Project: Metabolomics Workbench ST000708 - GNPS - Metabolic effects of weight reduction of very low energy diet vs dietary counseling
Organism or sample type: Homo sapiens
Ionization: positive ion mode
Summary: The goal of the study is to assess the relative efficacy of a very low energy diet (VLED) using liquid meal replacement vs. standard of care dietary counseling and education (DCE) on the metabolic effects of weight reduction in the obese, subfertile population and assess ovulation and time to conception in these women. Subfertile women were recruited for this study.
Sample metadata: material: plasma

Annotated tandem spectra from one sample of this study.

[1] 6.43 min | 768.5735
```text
(184.0727) 147 [C5H15NO4P+]
(185.0753) 42
(186.0766) 16
(327.2886) 9
(579.5323) 595 [C37H71O4+]
(625.5168) 11
(626.5201) 17
(627.5212) 128 [C37H71O7+]
(751.5397) 52
(768.5740) 999 [C40H83NO10P+ precursor]
```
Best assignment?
Ion formula C40H83NO10P+; adduct and structure open. Class: Glycerophospholipids.

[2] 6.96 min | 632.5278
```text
(95.0859) 11
(109.1012) 20
(121.0974) 8
(123.1137) 12
(135.1173) 22
(147.1137) 45
(149.1364) 59
(163.1511) 38
(185.1227) 15
(205.1943) 16
(217.2036) 11
(243.2046) 17
(261.2270) 103
(308.2838) 7
(311.2623) 7
(317.2534) 13
(335.2569) 409 [C21H35O3+]
(337.2753) 503 [C24H35N+•]
(339.2919) 28
(361.2764) 21
(597.4434) 14
(597.4687) 152
(597.4927) 331
(615.4995) 591 [C39H67O5+ (loss of NH3)]
(632.5206) 999 [C39H70NO5+ precursor]
```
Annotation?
Ion formula C39H70NO5+; adduct and structure open. Class: Glycerolipids.

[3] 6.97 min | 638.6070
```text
(283.2641) 142 [C18H35O2+]
(311.2925) 155 [C20H39O2+]
(621.3162) 12
(636.4479) 9
(638.6041) 999 [C40H80NO4+ precursor]
```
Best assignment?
Ion formula C40H80NO4+; adduct and structure open.

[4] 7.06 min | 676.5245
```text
(211.2044) 6
(239.2323) 10
(257.2462) 7 [C16H33O2+]
(266.2853) 10
(279.2702) 16
(282.2819) 8
(285.2415) 110 [C17H33O3+]
(294.3157) 9
(307.3035) 13
(313.2725) 443 [C19H37O3+]
(364.2601) 201 [C18H39NO4P+]
(392.2915) 52 [C20H43NO4P+]
(392.3249) 5
(408.2576) 7
(420.2911) 5
(436.2754) 23
(436.2928) 6
(438.2865) 9
(535.5061) 148
(557.1715) 9
(616.1747) 132
(658.5025) 8
(658.5241) 17
(674.3759) 15
(676.5237) 999 [C37H75NO7P+ precursor]
```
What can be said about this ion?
Tentative: PE O-32:1 (C37H74NO7P, [M+H]+). Only the total of carbons and double bonds is known. Belongs to ether phosphatidylethanolamine.

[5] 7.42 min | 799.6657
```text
(124.9997) 6
(184.0723) 222 [C5H15NO4P+]
(799.6651) 999 [C46H92N2O6P+ precursor]
```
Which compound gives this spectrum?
Lipid SM 41:2;O2 (C46H91N2O6P, [M+H]+); chains and positions are not fixed.

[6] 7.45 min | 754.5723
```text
(289.2557) 6
(294.3155) 21
(307.2974) 24 [C21H39O+]
(363.2878) 584 [C23H39O3+]
(364.2614) 9
(391.3199) 28 [C25H43O3+]
(392.2912) 319 [C20H43NO4P+]
(466.3245) 11
(486.2946) 44 [C25H45NO6P+]
(595.5444) 8
(613.5526) 191 [C41H73O3+]
(736.5585) 24 [C43H79NO6P+ (loss of H2O)]
(752.1646) 10
(754.5697) 999 [C43H81NO7P+ precursor]
```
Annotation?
Ion formula C43H81NO7P+; adduct and structure open. Class: Glycerophospholipids.

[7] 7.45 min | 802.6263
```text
(184.0731) 119 [C5H15NO4P+]
(186.0814) 6
(219.1782) 5
(220.1667) 5
(363.2830) 29
(363.3235) 6 [C24H43O2+]
(588.5170) 8
(588.5650) 8
(661.5208) 17
(661.5605) 35
(749.4623) 6
(759.5023) 63
(759.5269) 59
(785.5508) 6
(802.6144) 999
```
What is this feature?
PC 37:1, C45H88NO8P, [M+H]+; phosphatidylcholine by its class-specific fragments.

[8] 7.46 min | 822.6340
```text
(184.0725) 129 [C5H15NO4P+]
(681.5769) 18
(763.5822) 11
(820.0229) 6
(822.6344) 999 [C48H89NO7P+ precursor]
```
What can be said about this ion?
Lipid PC O-40:5 (C48H88NO7P, [M+H]+); chains and positions are not fixed.

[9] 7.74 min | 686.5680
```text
(133.0999) 28 [C10H13+]
(135.1157) 29 [C10H15+]
(171.1119) 14
(173.1368) 19
(175.1558) 16
(199.1416) 45
(201.1634) 18
(211.1458) 15
(215.1804) 21
(227.1820) 16
(229.1932) 14
(285.2448) 14
(295.2424) 46 [C22H31+]
(313.2485) 39
(313.2632) 23
(331.2558) 38
(337.2818) 15
(339.2895) 379 [C21H39O3+]
(387.2850) 202
(387.3044) 34
(551.5005) 46 [C35H67O4+]
(551.5333) 19
(604.4848) 15
(651.5220) 172
(651.5474) 26
(669.5430) 458 [C43H73O5+ (loss of NH3)]
(669.5732) 47
(686.5673) 999 [C43H76NO5+ precursor]
```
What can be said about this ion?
C43H76NO5+; most likely C43H72O5 as [M+NH4]+. No structure assigned. Class: Glycerolipids.

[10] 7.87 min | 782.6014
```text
(294.3240) 10
(337.2734) 68 [C21H37O3+]
(390.2710) 12
(391.3203) 198 [C25H43O3+]
(392.2905) 96 [C20H43NO4P+]
(393.3333) 7
(419.3482) 9
(446.3383) 46 [C24H49NO4P+]
(460.2852) 8
(466.3302) 5
(514.3252) 13 [C27H49NO6P+]
(599.4914) 8
(641.5836) 124 [C43H77O3+]
(764.6068) 17
(780.0910) 10
(782.6000) 999 [C45H85NO7P+ precursor]
```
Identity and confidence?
C45H85NO7P+; most likely C45H84NO7P as [M+H]+. No structure assigned. Class: Glycerophospholipids.

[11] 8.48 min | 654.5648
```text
(237.2195) 19
(239.2315) 15
(300.2871) 10
(353.2655) 17
(355.2857) 92 [C24H37NO+•]
(355.3086) 12
(381.2987) 582 [C23H41O4+]
(383.3131) 315 [C23H43O4+]
(409.3298) 104 [C25H45O4+]
(549.4846) 529 [C35H65O4+]
(577.5221) 15
(606.6080) 12
(606.6271) 18
(618.6185) 29
(636.6233) 129
(637.5416) 24 [C39H73O6+ (loss of NH3)]
(652.4700) 22
(654.5650) 999 [C39H76NO6+ precursor]
```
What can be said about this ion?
C39H76NO6+; most likely C39H72O6 as [M+NH4]+. No structure assigned. Class: Glycerolipids.

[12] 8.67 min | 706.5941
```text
(88.1135) 7
(239.2346) 9
(245.2193) 10
(261.2257) 15
(289.2507) 29 [C20H33O+]
(339.2797) 8
(383.3138) 60 [C23H43O4+]
(405.2933) 29
(407.3112) 153
(409.3289) 122 [C25H45O4+]
(411.3477) 62 [C25H47O4+]
(433.3292) 116 [C27H45O4+]
(463.3882) 8
(465.4099) 10
(489.4005) 14
(491.4071) 13 [C31H55O4+]
(519.4382) 52 [C33H59O4+]
(521.4466) 9
(573.4808) 86
(601.5154) 209 [C39H69O4+]
(629.5295) 26
(629.5560) 13
(671.5725) 11
(688.6805) 25
(689.5388) 7
(689.5739) 64 [C43H77O6+ (loss of NH3)]
(704.3399) 13
(706.5932) 999 [C43H80NO6+ precursor]
```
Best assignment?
Level 3: TG 40:3 | C43H76O6 | [M+NH4]+.

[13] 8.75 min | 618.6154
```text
(238.2573) 15
(250.2528) 95 [C17H32N+]
(252.2663) 31
(264.2677) 282 [C18H34N+]
(282.2774) 41 [C18H36NO+]
(354.3894) 13
(588.5822) 7
(588.5926) 7
(588.6095) 10
(588.6311) 6
(600.6056) 109 [C41H78NO+ (loss of H2O)]
(618.6165) 999 [C41H80NO2+ precursor]
```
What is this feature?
Ion formula C41H80NO2+; adduct and structure open. Class: Sphingolipids.

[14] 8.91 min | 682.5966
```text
(239.2348) 10
(265.2518) 19
(381.2986) 15
(383.3132) 372 [C23H43O4+]
(409.3293) 622 [C25H45O4+]
(411.3449) 11
(437.3642) 6
(495.4354) 7
(549.4853) 11
(577.5153) 595 [C37H69O4+]
(664.6602) 23
(665.5681) 15
(682.5939) 999 [C41H80NO6+ precursor]
```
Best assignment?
C41H80NO6+; most likely C41H76O6 as [M+NH4]+. No structure assigned. Class: Glycerolipids.

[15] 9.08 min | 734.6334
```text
(261.2229) 11
(411.3493) 15
(433.3338) 7
(435.3438) 55 [C27H47O4+]
(437.3593) 111 [C27H49O4+]
(439.3773) 59 [C27H51O4+]
(461.3597) 115 [C29H49O4+]
(463.3742) 56 [C29H51O4+]
(465.3920) 12 [C29H53O4+]
(489.3935) 60 [C31H53O4+]
(491.4076) 23 [C31H55O4+]
(493.4189) 25
(517.4233) 39 [C33H57O4+]
(519.4404) 70 [C33H59O4+]
(521.4525) 11 [C33H61O4+]
(545.4539) 18 [C35H61O4+]
(547.4707) 143 [C35H63O4+]
(549.4837) 31 [C35H65O4+]
(573.4829) 62 [C37H65O4+]
(575.5021) 114 [C37H67O4+]
(576.4987) 7 [C36H66NO4+]
(601.5157) 37 [C39H69O4+]
(609.2498) 8
(647.4628) 10
(699.5939) 13 [C45H79O5+ (loss of H2O + NH3)]
(717.5963) 39
(732.3132) 7
(734.6263) 999 [C45H84NO6+ precursor]
```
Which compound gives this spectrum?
C45H84NO6+; most likely C45H80O6 as [M+NH4]+. No structure assigned. Class: Glycerolipids.

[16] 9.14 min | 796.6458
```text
(161.1313) 24 [C12H17+]
(261.2221) 13
(313.2706) 6
(495.3993) 16
(499.3749) 8
(501.3885) 84
(523.3748) 120 [C34H51O4+]
(523.4359) 8
(525.3922) 19 [C34H53O4+]
(527.4033) 8
(563.5157) 7
(573.4838) 366 [C37H65O4+]
(575.5096) 6
(577.5109) 7
(607.5622) 20 [C39H75O4+]
(655.5674) 7
(697.6815) 6
(745.4713) 6
(745.5040) 26
(747.4821) 33
(761.5590) 10
(761.6001) 6
(763.5332) 10
(779.5559) 6
(779.6108) 16
(779.6414) 6
(794.1317) 9
(796.6418) 999 [C50H86NO6+ precursor]
```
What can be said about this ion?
Ion formula probably C50H86NO6+.

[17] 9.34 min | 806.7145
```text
(88.1124) 102
(221.0475) 7
(313.2698) 9
(343.2582) 42
(413.2920) 7
(414.2669) 7
(415.2832) 9
(416.2830) 7
(495.4378) 70 [C31H59O4+]
(507.4178) 9
(521.4551) 12
(523.4662) 15
(533.4255) 8
(535.4825) 7
(547.4779) 13
(549.4880) 86 [C35H65O4+]
(575.5017) 309 [C37H67O4+]
(577.5160) 162 [C37H69O4+]
(603.5269) 31
(681.2907) 15
(702.5895) 83
(702.6205) 12
(743.4695) 8
(746.6209) 8
(771.6416) 39
(789.6425) 22
(789.6774) 10
(806.7045) 999
```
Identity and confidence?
Ion formula C50H96NO6+; adduct and structure open. Class: Glycerolipids.

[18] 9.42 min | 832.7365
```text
(88.1129) 348
(100.1140) 29
(313.2719) 35
(355.0689) 55
(521.4567) 564 [C33H61O4+]
(535.4368) 28
(545.4655) 27
(547.4471) 38
(549.4841) 253 [C35H65O4+]
(550.4908) 27
(559.4454) 33
(573.4766) 142 [C36H63NO4+•]
(573.5054) 53 [C34H69O6+]
(575.5012) 999 [C37H67O4+]
(576.4944) 31
(577.5219) 158
(601.5120) 191
(603.5385) 222
(797.6617) 29
(815.6628) 174
(815.6992) 50
(815.7252) 36
```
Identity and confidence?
Ion formula C52H98NO6+; adduct and structure open. Class: Glycerolipids.

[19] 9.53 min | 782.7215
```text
(59.0621) 35
(88.1121) 297
(184.0725) 37
(495.4362) 79
(523.4761) 193
(524.4641) 26
(551.5005) 999 [C35H67O4+]
(723.4929) 97
(747.6013) 170
(747.6401) 94
(765.6353) 46
(780.1673) 39
```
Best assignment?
Ion formula C48H96NO6+; adduct and structure open. Class: Glycerolipids.

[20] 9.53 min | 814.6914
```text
(197.0802) 9 [C10H13O4+]
(261.2194) 8 [C18H29O+]
(337.2709) 11 [C21H37O3+]
(491.4095) 7 [C31H55O4+]
(493.4247) 7 [C31H57O4+]
(515.4059) 35 [C33H55O4+]
(517.4229) 144 [C33H57O4+]
(519.4348) 121
(521.4543) 15 [C33H61O4+]
(541.4150) 8
(543.4353) 34
(545.4507) 12
(547.4685) 17 [C35H63O4+]
(569.4586) 22
(571.4703) 25 [C37H63O4+]
(573.4830) 40 [C37H65O4+]
(575.5013) 15 [C37H67O4+]
(597.4863) 72 [C39H65O4+]
(599.5003) 141 [C39H67O4+]
(601.5124) 13
(625.5179) 7 [C41H69O4+]
(779.6578) 12
(797.6541) 131
(814.6868) 999 [C51H92NO6+ precursor]
```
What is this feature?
Ion formula C51H92NO6+; adduct and structure open. Class: Glycerolipids.
